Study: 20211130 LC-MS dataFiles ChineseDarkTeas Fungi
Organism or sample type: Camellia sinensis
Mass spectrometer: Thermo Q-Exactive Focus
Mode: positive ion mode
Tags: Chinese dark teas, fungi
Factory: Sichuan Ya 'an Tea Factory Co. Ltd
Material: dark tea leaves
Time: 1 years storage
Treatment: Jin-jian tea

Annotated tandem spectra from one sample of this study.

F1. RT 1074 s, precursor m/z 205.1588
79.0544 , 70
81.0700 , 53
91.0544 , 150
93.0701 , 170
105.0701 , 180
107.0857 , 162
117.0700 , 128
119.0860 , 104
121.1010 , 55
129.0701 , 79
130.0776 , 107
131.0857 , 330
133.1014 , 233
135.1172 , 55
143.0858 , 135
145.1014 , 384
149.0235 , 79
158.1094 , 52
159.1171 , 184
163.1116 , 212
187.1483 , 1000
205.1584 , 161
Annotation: The ion is C14H21O+.
Peak formulas, by exact mass: 79.0544 = C6H7+ | 81.0700 = C6H9+ | 91.0544 = C7H7+ | 93.0701 = C7H9+ | 105.0701 = C8H9+ | 107.0857 = C8H11+ | 117.0700 = C9H9+ | 119.0860 = C9H11+ | 121.1010 = C9H13+ | 130.0776 = C10H10+• | 131.0857 = C10H11+ | 133.1014 = C10H13+ | 135.1172 = C10H15+ | 143.0858 = C11H11+ | 145.1014 = C11H13+ | 159.1171 = C12H15+ | 163.1116 = C11H15O+ | 187.1483 = C14H19+ | 205.1584 = precursor
Structure candidates for C14H22O2 [M+H-H2O]+, most likely first: 1-[3-(2-hydroxy-2-methylpropyl)phenyl]-2-methylpropan-2-ol, CC(C)(O)Cc1cccc(CC(C)(C)O)c1: 6% | 1-[4-(2-hydroxy-2-methylpropyl)phenyl]-2-methylpropan-2-ol, CC(C)(O)Cc1ccc(CC(C)(C)O)cc1: 4% | 1-[4-(1-hydroxy-2-methylpropyl)phenyl]-2-methylpropan-1-ol, CC(C)C(O)c1ccc(C(O)C(C)C)cc1: 3% | not listed: 87%

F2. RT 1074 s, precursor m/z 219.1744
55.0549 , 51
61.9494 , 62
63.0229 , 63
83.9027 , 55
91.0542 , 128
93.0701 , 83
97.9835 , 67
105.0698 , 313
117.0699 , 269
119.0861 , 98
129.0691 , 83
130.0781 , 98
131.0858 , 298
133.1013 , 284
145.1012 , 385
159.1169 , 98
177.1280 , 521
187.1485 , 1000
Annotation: The ion is C15H23O+.
Peak formulas, by exact mass: 55.0549 = C4H7+ | 63.0229 = C5H3+ | 91.0542 = C7H7+ | 93.0701 = C7H9+ | 105.0698 = C8H9+ | 117.0699 = C9H9+ | 119.0861 = C9H11+ | 131.0858 = C10H11+ | 133.1013 = C10H13+ | 145.1012 = C11H13+ | 159.1169 = C12H15+ | 177.1280 = C12H17O+ | 187.1485 = C14H19+

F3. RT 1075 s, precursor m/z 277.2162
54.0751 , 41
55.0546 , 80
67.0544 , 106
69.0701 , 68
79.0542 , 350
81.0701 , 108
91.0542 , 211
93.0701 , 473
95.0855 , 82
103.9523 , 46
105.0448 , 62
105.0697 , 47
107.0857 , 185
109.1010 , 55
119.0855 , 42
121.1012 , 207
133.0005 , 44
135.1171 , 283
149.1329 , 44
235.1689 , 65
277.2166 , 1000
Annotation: The ion is C18H29O2+. Likely class: Fatty Acyls.
Peak formulas, by exact mass: 55.0546 = C4H7+ | 67.0544 = C5H7+ | 69.0701 = C5H9+ | 79.0542 = C6H7+ | 81.0701 = C6H9+ | 91.0542 = C7H7+ | 93.0701 = C7H9+ | 95.0855 = C7H11+ | 105.0697 = C8H9+ | 107.0857 = C8H11+ | 109.1010 = C8H13+ | 119.0855 = C9H11+ | 121.1012 = C9H13+ | 135.1171 = C10H15+ | 149.1329 = C11H17+ | 235.1689 = C15H23O2+ | 277.2166 = precursor

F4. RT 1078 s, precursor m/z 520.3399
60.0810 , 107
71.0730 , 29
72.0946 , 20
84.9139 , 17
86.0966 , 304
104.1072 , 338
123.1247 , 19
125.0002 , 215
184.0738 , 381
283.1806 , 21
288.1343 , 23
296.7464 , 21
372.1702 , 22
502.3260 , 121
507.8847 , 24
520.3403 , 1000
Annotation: LPC 18:2, C26H50NO7P, [M+H]+; lysophosphatidylcholine by its class-specific fragments.
Peak formulas, by exact mass: 60.0810 = C3H10N+ | 86.0966 = C5H12N+ | 104.1072 = C5H14NO+ | 125.0002 = C2H6O4P+ | 184.0738 = C5H15NO4P+ | 520.3403 = precursor

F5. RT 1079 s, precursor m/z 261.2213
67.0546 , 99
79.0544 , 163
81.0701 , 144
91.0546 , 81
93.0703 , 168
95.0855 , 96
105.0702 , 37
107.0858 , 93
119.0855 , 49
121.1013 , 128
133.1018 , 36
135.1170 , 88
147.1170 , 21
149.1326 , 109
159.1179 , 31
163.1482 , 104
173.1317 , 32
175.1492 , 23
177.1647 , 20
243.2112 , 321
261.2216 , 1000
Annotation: The ion is C18H29O+.
Peak formulas, by exact mass: 67.0546 = C5H7+ | 79.0544 = C6H7+ | 81.0701 = C6H9+ | 91.0546 = C7H7+ | 93.0703 = C7H9+ | 95.0855 = C7H11+ | 105.0702 = C8H9+ | 107.0858 = C8H11+ | 119.0855 = C9H11+ | 121.1013 = C9H13+ | 133.1018 = C10H13+ | 135.1170 = C10H15+ | 147.1170 = C11H15+ | 149.1326 = C11H17+ | 159.1179 = C12H15+ | 163.1482 = C12H19+ | 175.1492 = C13H19+ | 177.1647 = C13H21+ | 243.2112 = C18H27+ | 261.2216 = precursor

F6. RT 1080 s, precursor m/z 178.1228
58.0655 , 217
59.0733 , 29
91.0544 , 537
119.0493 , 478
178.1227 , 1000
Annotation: The ion is C11H16NO+.
Peak formulas, by exact mass: 58.0655 = C3H8N+ | 91.0544 = C7H7+ | 119.0493 = C8H7O+ | 178.1227 = precursor
Structure candidates for C11H16NO [M]+, most likely first: (3-formylphenyl)methyl-trimethylazanium, C[N+](C)(C)Cc1cccc(C=O)c1: 34% | (2-formylphenyl)methyl-trimethylazanium, C[N+](C)(C)Cc1ccccc1C=O: 27% | trimethyl(phenacyl)azanium, C[N+](C)(C)CC(=O)c1ccccc1: 16% | (4-formylphenyl)methyl-trimethylazanium, C[N+](C)(C)Cc1ccc(C=O)cc1: 4% | not listed: 19%

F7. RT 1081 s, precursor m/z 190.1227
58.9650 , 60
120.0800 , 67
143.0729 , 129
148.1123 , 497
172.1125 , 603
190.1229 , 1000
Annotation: C12H16NO+; most likely C12H15NO as [M+H]+. No structure assigned.
Peak formulas, by exact mass: 120.0800 = C8H10N+ | 143.0729 = C10H9N+• | 148.1123 = C10H14N+ | 172.1125 = C12H14N+ | 190.1229 = precursor

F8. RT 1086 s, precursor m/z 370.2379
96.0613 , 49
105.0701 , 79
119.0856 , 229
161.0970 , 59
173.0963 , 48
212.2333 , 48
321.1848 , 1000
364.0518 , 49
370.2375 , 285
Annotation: The ion is C23H32NO3+.
Peak formulas, by exact mass: 105.0701 = C8H9+ | 119.0856 = C9H11+ | 161.0970 = C11H13O+ | 173.0963 = C12H13O+ | 321.1848 = C22H25O2+ | 370.2375 = precursor

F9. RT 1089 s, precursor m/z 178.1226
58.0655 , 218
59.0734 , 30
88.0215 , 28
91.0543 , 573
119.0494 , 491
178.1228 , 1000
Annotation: The ion is C11H16NO+.
Peak formulas, by exact mass: 58.0655 = C3H8N+ | 91.0543 = C7H7+ | 119.0494 = C8H7O+ | 178.1228 = precursor
Structure candidates for C11H16NO [M]+, most likely first: (3-formylphenyl)methyl-trimethylazanium, C[N+](C)(C)Cc1cccc(C=O)c1: 34% | (2-formylphenyl)methyl-trimethylazanium, C[N+](C)(C)Cc1ccccc1C=O: 27% | trimethyl(phenacyl)azanium, C[N+](C)(C)CC(=O)c1ccccc1: 16% | (4-formylphenyl)methyl-trimethylazanium, C[N+](C)(C)Cc1ccc(C=O)cc1: 4% | not listed: 19%

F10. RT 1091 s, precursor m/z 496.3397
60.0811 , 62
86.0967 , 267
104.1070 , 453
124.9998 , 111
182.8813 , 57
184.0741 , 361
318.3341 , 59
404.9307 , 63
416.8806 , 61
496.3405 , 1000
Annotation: LPC 16:0, C24H50NO7P, [M+H]+; lysophosphatidylcholine by its class-specific fragments.
Peak formulas, by exact mass: 60.0811 = C3H10N+ | 86.0967 = C5H12N+ | 104.1070 = C5H14NO+ | 124.9998 = C2H6O4P+ | 184.0741 = C5H15NO4P+ | 496.3405 = precursor

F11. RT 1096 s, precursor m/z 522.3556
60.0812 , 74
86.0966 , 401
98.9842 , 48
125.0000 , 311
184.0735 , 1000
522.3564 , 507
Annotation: [M+H]+ of LPC 18:1, C26H52NO7P (rule-based lipid annotation).
Peak formulas, by exact mass: 60.0812 = C3H10N+ | 86.0966 = C5H12N+ | 98.9842 = H4O4P+ | 125.0000 = C2H6O4P+ | 184.0735 = C5H15NO4P+ | 522.3564 = precursor

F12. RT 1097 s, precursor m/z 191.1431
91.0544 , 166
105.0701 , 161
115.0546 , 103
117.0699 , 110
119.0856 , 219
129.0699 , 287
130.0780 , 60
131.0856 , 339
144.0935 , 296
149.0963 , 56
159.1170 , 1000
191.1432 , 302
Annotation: The ion is C13H19O+. Likely class: Benzene and substituted derivatives.
Peak formulas, by exact mass: 91.0544 = C7H7+ | 105.0701 = C8H9+ | 117.0699 = C9H9+ | 119.0856 = C9H11+ | 129.0699 = C10H9+ | 131.0856 = C10H11+ | 144.0935 = C11H12+• | 149.0963 = C10H13O+ | 159.1170 = C12H15+ | 191.1432 = precursor

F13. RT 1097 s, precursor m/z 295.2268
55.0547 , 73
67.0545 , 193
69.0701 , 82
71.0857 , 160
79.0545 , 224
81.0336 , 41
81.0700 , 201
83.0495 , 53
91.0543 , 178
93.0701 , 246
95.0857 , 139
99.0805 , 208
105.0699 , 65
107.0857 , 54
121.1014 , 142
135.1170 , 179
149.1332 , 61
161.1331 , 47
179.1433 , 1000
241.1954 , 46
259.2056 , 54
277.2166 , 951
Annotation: C18H31O3+; most likely C18H30O3 as [M+H]+. No structure assigned.
Peak formulas, by exact mass: 55.0547 = C4H7+ | 67.0545 = C5H7+ | 69.0701 = C5H9+ | 71.0857 = C5H11+ | 79.0545 = C6H7+ | 81.0336 = C5H5O+ | 81.0700 = C6H9+ | 83.0495 = C5H7O+ | 91.0543 = C7H7+ | 93.0701 = C7H9+ | 95.0857 = C7H11+ | 99.0805 = C6H11O+ | 105.0699 = C8H9+ | 107.0857 = C8H11+ | 121.1014 = C9H13+ | 135.1170 = C10H15+ | 149.1332 = C11H17+ | 161.1331 = C12H17+ | 179.1433 = C12H19O+ | 241.1954 = C18H25+ | 259.2056 = C18H27O+ | 277.2166 = C18H29O2+

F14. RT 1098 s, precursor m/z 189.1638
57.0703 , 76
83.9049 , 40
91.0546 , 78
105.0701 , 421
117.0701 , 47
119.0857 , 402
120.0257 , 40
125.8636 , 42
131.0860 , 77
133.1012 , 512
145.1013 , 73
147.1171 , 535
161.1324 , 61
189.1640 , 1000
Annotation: The ion is C14H21+.
Peak formulas, by exact mass: 57.0703 = C4H9+ | 91.0546 = C7H7+ | 105.0701 = C8H9+ | 117.0701 = C9H9+ | 119.0857 = C9H11+ | 131.0860 = C10H11+ | 133.1012 = C10H13+ | 145.1013 = C11H13+ | 147.1171 = C11H15+ | 161.1324 = C12H17+ | 189.1640 = precursor

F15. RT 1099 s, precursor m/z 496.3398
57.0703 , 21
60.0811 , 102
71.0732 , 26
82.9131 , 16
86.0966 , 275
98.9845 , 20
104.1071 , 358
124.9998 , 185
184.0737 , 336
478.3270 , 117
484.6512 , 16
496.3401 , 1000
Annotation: Fragments are those of a lysophosphatidylcholine. Mass fits LPC 16:0, C24H50NO7P, as [M+H]+.
Peak formulas, by exact mass: 57.0703 = C4H9+ | 60.0811 = C3H10N+ | 86.0966 = C5H12N+ | 98.9845 = H4O4P+ | 104.1071 = C5H14NO+ | 124.9998 = C2H6O4P+ | 184.0737 = C5H15NO4P+ | 496.3401 = precursor

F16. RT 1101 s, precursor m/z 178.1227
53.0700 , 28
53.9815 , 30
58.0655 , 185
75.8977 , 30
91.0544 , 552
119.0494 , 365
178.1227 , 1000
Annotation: The ion is C11H16NO+.
Peak formulas, by exact mass: 58.0655 = C3H8N+ | 91.0544 = C7H7+ | 119.0494 = C8H7O+ | 178.1227 = precursor
Structure candidates for C11H16NO [M]+, most likely first: (3-formylphenyl)methyl-trimethylazanium, C[N+](C)(C)Cc1cccc(C=O)c1: 34% | (2-formylphenyl)methyl-trimethylazanium, C[N+](C)(C)Cc1ccccc1C=O: 27% | trimethyl(phenacyl)azanium, C[N+](C)(C)CC(=O)c1ccccc1: 16% | (4-formylphenyl)methyl-trimethylazanium, C[N+](C)(C)Cc1ccc(C=O)cc1: 4% | not listed: 19%

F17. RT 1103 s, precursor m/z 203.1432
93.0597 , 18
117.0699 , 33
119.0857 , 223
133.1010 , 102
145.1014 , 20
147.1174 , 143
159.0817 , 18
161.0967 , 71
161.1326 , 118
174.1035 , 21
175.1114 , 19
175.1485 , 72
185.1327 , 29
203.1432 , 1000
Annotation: The ion is C14H19O+.
Peak formulas, by exact mass: 117.0699 = C9H9+ | 119.0857 = C9H11+ | 133.1010 = C10H13+ | 145.1014 = C11H13+ | 147.1174 = C11H15+ | 161.0967 = C11H13O+ | 161.1326 = C12H17+ | 175.1114 = C12H15O+ | 175.1485 = C13H19+ | 185.1327 = C14H17+ | 203.1432 = precursor

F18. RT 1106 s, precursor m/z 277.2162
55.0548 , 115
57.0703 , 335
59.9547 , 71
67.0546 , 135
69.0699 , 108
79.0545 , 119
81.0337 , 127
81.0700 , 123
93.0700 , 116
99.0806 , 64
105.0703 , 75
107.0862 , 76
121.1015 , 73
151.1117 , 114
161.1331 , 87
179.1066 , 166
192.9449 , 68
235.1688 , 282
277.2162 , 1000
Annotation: The ion is C18H29O2+.
Peak formulas, by exact mass: 55.0548 = C4H7+ | 57.0703 = C4H9+ | 67.0546 = C5H7+ | 69.0699 = C5H9+ | 79.0545 = C6H7+ | 81.0337 = C5H5O+ | 81.0700 = C6H9+ | 93.0700 = C7H9+ | 99.0806 = C6H11O+ | 105.0703 = C8H9+ | 107.0862 = C8H11+ | 121.1015 = C9H13+ | 151.1117 = C10H15O+ | 161.1331 = C12H17+ | 179.1066 = C11H15O2+ | 235.1688 = C15H23O2+ | 277.2162 = precursor

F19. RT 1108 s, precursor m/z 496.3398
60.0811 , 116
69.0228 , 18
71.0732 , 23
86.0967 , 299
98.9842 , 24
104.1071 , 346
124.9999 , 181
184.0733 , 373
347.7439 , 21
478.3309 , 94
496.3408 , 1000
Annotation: Lipid: LPC 16:0 (C24H50NO7P, [M+H]+).
Peak formulas, by exact mass: 60.0811 = C3H10N+ | 86.0967 = C5H12N+ | 98.9842 = H4O4P+ | 104.1071 = C5H14NO+ | 124.9999 = C2H6O4P+ | 184.0733 = C5H15NO4P+ | 478.3309 = C24H49NO6P+ | 496.3408 = precursor

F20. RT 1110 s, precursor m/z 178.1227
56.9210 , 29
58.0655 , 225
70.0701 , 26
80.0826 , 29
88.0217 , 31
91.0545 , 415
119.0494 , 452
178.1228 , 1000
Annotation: The ion is C11H16NO+.
Peak formulas, by exact mass: 58.0655 = C3H8N+ | 91.0545 = C7H7+ | 119.0494 = C8H7O+ | 178.1228 = precursor
Structure candidates for C11H16NO [M]+, most likely first: (3-formylphenyl)methyl-trimethylazanium, C[N+](C)(C)Cc1cccc(C=O)c1: 34% | (2-formylphenyl)methyl-trimethylazanium, C[N+](C)(C)Cc1ccccc1C=O: 27% | trimethyl(phenacyl)azanium, C[N+](C)(C)CC(=O)c1ccccc1: 16% | (4-formylphenyl)methyl-trimethylazanium, C[N+](C)(C)Cc1ccc(C=O)cc1: 4% | not listed: 19%

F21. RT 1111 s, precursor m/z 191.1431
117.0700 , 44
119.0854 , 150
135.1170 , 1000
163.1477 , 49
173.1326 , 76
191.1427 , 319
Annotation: The ion is C13H19O+.
Peak formulas, by exact mass: 117.0700 = C9H9+ | 119.0854 = C9H11+ | 135.1170 = C10H15+ | 163.1477 = C12H19+ | 173.1326 = C13H17+ | 191.1427 = precursor

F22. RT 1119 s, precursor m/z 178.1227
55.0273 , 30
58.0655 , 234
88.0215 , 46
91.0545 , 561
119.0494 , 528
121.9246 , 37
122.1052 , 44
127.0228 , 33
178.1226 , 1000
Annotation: The ion is C11H16NO+.
Peak formulas, by exact mass: 58.0655 = C3H8N+ | 91.0545 = C7H7+ | 119.0494 = C8H7O+ | 178.1226 = precursor
Structure candidates for C11H16NO [M]+, most likely first: (3-formylphenyl)methyl-trimethylazanium, C[N+](C)(C)Cc1cccc(C=O)c1: 34% | (2-formylphenyl)methyl-trimethylazanium, C[N+](C)(C)Cc1ccccc1C=O: 27% | trimethyl(phenacyl)azanium, C[N+](C)(C)CC(=O)c1ccccc1: 16% | (4-formylphenyl)methyl-trimethylazanium, C[N+](C)(C)Cc1ccc(C=O)cc1: 4% | not listed: 19%

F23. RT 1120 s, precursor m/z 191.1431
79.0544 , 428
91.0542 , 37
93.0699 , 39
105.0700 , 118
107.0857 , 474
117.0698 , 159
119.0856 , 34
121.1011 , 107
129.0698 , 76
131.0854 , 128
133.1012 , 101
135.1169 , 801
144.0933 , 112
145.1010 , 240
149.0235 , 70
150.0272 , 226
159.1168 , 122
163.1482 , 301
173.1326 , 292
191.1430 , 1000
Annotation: The ion is C13H19O+.
Peak formulas, by exact mass: 79.0544 = C6H7+ | 91.0542 = C7H7+ | 93.0699 = C7H9+ | 105.0700 = C8H9+ | 107.0857 = C8H11+ | 117.0698 = C9H9+ | 119.0856 = C9H11+ | 121.1011 = C9H13+ | 129.0698 = C10H9+ | 131.0854 = C10H11+ | 133.1012 = C10H13+ | 135.1169 = C10H15+ | 144.0933 = C11H12+• | 145.1010 = C11H13+ | 159.1168 = C12H15+ | 163.1482 = C12H19+ | 173.1326 = C13H17+ | 191.1430 = precursor

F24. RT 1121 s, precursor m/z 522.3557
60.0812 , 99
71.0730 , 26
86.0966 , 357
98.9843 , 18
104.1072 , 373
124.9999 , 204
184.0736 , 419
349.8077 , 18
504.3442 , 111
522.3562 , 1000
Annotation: Lipid: LPC 18:1 (C26H52NO7P, [M+H]+).
Peak formulas, by exact mass: 60.0812 = C3H10N+ | 86.0966 = C5H12N+ | 98.9843 = H4O4P+ | 104.1072 = C5H14NO+ | 124.9999 = C2H6O4P+ | 184.0736 = C5H15NO4P+ | 504.3442 = C26H51NO6P+ | 522.3562 = precursor

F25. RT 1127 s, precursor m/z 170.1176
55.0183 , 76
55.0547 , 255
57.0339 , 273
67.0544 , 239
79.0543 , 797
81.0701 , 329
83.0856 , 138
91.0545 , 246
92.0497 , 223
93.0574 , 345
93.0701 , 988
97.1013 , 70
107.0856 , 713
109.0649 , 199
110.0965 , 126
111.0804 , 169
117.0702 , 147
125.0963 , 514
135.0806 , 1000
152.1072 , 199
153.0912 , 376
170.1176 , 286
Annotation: The ion is C9H16NO2+.
Peak formulas, by exact mass: 55.0183 = C3H3O+ | 55.0547 = C4H7+ | 57.0339 = C3H5O+ | 67.0544 = C5H7+ | 79.0543 = C6H7+ | 81.0701 = C6H9+ | 83.0856 = C6H11+ | 91.0545 = C7H7+ | 92.0497 = C6H6N+ | 93.0574 = C6H7N+• | 93.0701 = C7H9+ | 97.1013 = C7H13+ | 107.0856 = C8H11+ | 109.0649 = C7H9O+ | 110.0965 = C7H12N+ | 111.0804 = C7H11O+ | 117.0702 = C9H9+ | 125.0963 = C8H13O+ | 135.0806 = C9H11O+ | 152.1072 = C9H14NO+ | 153.0912 = C9H13O2+ | 170.1176 = precursor
